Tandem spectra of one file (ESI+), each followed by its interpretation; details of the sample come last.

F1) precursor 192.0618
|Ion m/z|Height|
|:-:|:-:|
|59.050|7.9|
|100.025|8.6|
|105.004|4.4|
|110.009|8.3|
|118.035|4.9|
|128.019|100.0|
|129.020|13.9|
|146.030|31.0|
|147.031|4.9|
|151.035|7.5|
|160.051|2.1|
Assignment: No confident match or formula. Retention time: 21.9 min.

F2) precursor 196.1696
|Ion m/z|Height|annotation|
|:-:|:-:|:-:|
|55.055|82.8|C4H7+|
|57.071|56.8|C4H9+|
|69.070|73.4|C5H9+|
|70.034|45.0||
|91.055|100.0|C7H7+|
|97.101|77.6|C7H13+|
|100.076|84.6|C5H10NO+|
|125.003|96.3||
|158.154|88.9|C9H20NO+|
Assignment: The ion is C12H22NO+. Retention time: 21.9 min.

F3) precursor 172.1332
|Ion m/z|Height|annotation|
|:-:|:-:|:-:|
|58.066|25.5||
|67.055|51.5|C5H7+|
|72.045|11.5||
|74.061|91.2||
|83.086|12.4|C6H11+|
|86.061|17.5||
|89.072|16.0||
|99.081|38.2|C6H11O+|
|100.112|57.9||
|109.101|100.0|C8H13+|
|126.092|25.5||
|130.159|11.1||
|155.106|12.2|C9H15O2+|
|172.133|12.5|precursor|
Assignment: The ion is C9H18NO2+. Retention time: 21.9 min.

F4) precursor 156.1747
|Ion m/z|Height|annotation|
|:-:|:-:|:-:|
|55.055|2.6|C4H7+|
|58.066|9.1|C3H8N+|
|69.070|2.9|C5H9+|
|72.081|2.3|C4H10N+|
|74.097|2.8|C4H12N+|
|83.086|2.1|C6H11+|
|95.050|3.1||
|95.086|2.3||
|100.113|1.4|C6H14N+|
|102.092|2.1||
|126.128|5.1|C8H16N+|
|140.143|5.9|C9H18N+|
|141.151|3.4||
|156.175|100.0|precursor|
Assignment: The ion is C10H22N+. Retention time: 21.9 min.
Candidates for C10H22N [M]+, with the chance of each: 1,1,4,4-tetramethylazepan-1-ium, CC1(C)CCC[N+](C)(C)CC1 (0.10); 1,1,2,2,3,3-hexamethylpyrrolidin-1-ium, CC1(C)CC[N+](C)(C)C1(C)C (0.04); other (0.86)

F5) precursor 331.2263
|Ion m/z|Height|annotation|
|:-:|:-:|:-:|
|80.948|28.2||
|90.977|27.9||
|97.065|29.5|C6H9O+|
|98.985|37.4||
|107.086|100.0|C8H11+|
|109.101|91.1|C8H13+|
|135.044|24.7|C8H7O2+|
|151.112|35.5|C10H15O+|
|193.123|54.5|C12H17O2+|
|205.122|96.7|C13H17O2+|
|209.117|19.7|C12H17O3+|
|271.170|28.9|C18H23O2+|
|313.215|48.1||
|331.227|45.3|precursor|
Assignment: The ion is C21H31O3+. Retention time: 21.9 min.

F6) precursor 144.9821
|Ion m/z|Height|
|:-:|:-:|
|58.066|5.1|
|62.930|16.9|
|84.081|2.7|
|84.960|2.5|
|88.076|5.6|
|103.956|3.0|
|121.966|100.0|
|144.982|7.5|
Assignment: No confident match or formula. Retention time: 21.9 min.

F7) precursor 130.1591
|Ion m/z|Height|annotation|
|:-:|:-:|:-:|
|57.071|20.9|C4H9+|
|58.066|7.1|C3H8N+|
|58.074|1.4||
|72.081|6.5|C4H10N+|
|74.097|4.0|C4H12N+|
|75.056|1.7||
|85.102|42.1|C6H13+|
|86.105|4.0||
|103.087|6.5||
|130.159|100.0|precursor|
Assignment: The ion is C8H20N+. Likely class: Organonitrogen compounds. Retention time: 21.9 min.

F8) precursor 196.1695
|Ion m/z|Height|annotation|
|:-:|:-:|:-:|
|69.071|0.6|C5H9+|
|84.045|0.8|C4H6NO+|
|95.086|1.3|C7H11+|
|196.169|100.0|precursor|
Assignment: C12H22NO+; most likely C12H21NO as [M+H]+. No structure assigned. Retention time: 21.9 min.
Candidates for C12H21NO [M+H]+, with the chance of each: Cornifronin A, CCCCC(C)C=C(C)C=CC(N)=O (0.15); other (0.85)

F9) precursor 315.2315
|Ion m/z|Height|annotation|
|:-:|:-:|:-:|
|81.071|30.9|C6H9+|
|93.070|52.3|C7H9+|
|107.086|16.1|C8H11+|
|109.101|21.0|C8H13+|
|135.117|58.7|C10H15+|
|181.122|18.6|C11H17O2+|
|193.122|95.0|C12H17O2+|
|194.125|18.1||
|221.153|14.6|C14H21O2+|
|231.138|12.3|C15H19O2+|
|233.154|16.3|C15H21O2+|
|235.170|16.2|C15H23O2+|
|259.169|38.1|C17H23O2+|
|315.231|100.0|precursor|
Assignment: C21H31O2+; most likely C21H30O2 as [M+H]+. No structure assigned. Retention time: 21.9 min.
Candidates for C21H30O2 [M+H]+, with the chance of each: delta9-Tetrahydrocannabinol, CCCCCc1cc(O)c2c(c1)OC(C)(C)C1CCC(C)=CC21 (0.21); Cannabidiol, C=C(C)C1CCC(C)=CC1c1c(O)cc(CCCCC)cc1O (0.19); Isotetrahydrocannabinol, C=C(C)C1CCC2(C)CC1c1c(O)cc(CCCCC)cc1O2 (0.04); C=C(C)C1CCC=C(C)C1c1c(O)cc(CCCCC)cc1O (0.04); CC=CC1CCC(C)=CC1c1c(O)cc(CCCCC)cc1O (0.04); other (0.48)

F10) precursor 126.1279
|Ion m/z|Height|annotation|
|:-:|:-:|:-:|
|58.066|100.0|C3H8N+|
|59.069|3.5||
|81.070|2.4||
|84.960|13.3||
|86.097|24.4|C5H12N+|
|102.970|2.0||
|126.128|28.2|precursor|
Assignment: The ion is C8H16N+. May be an in-source fragment. Retention time: 21.9 min.

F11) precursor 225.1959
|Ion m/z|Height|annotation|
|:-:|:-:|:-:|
|58.066|3.3||
|69.046|7.3|C3H5N2+|
|93.070|4.7|C7H9+|
|95.061|5.0|C5H7N2+|
|121.065|3.1||
|165.054|4.8||
|207.185|100.0|C13H23N2+|
|208.189|14.1||
|225.196|52.6|precursor|
Assignment: C13H25N2O+; most likely C13H24N2O as [M+H]+. No structure assigned. Retention time: 21.9 min.
Candidates for C13H24N2O [M+H]+, with the chance of each: 1-(1H-imidazol-2-yl)decan-1-ol, CCCCCCCCCC(O)c1ncc[nH]1 (0.36); 1-(1H-imidazol-2-yl)decan-2-ol, CCCCCCCCC(O)Cc1ncc[nH]1 (0.12); CCCCCCCCCC(O)c1cnc[nH]1 (in silico) (0.04); other (0.48)

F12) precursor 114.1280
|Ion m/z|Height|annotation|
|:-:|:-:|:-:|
|55.055|8.3|C4H7+|
|69.071|6.4|C5H9+|
|70.066|1.6|C4H8N+|
|71.030|0.5||
|71.086|1.6|C5H11+|
|79.055|0.8||
|96.081|0.6||
|97.101|2.5|C7H13+|
|114.128|100.0|precursor|
Assignment: C7H16N+; most likely C7H15N as [M+H]+. No structure assigned. Retention time: 21.9 min.
Candidates for C7H15N [M+H]+, with the chance of each: Azocane, C1CCCNCCC1 (0.10); 2,6-Dimethylpiperidine, CC1CCCC(C)N1 (0.04); hept-6-en-1-amine, C=CCCCCCN (0.03); N-ethenyl-3-methylbutan-1-amine, C=CNCCC(C)C (0.03); other (0.80)

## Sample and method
Species named by the depositors: Water
This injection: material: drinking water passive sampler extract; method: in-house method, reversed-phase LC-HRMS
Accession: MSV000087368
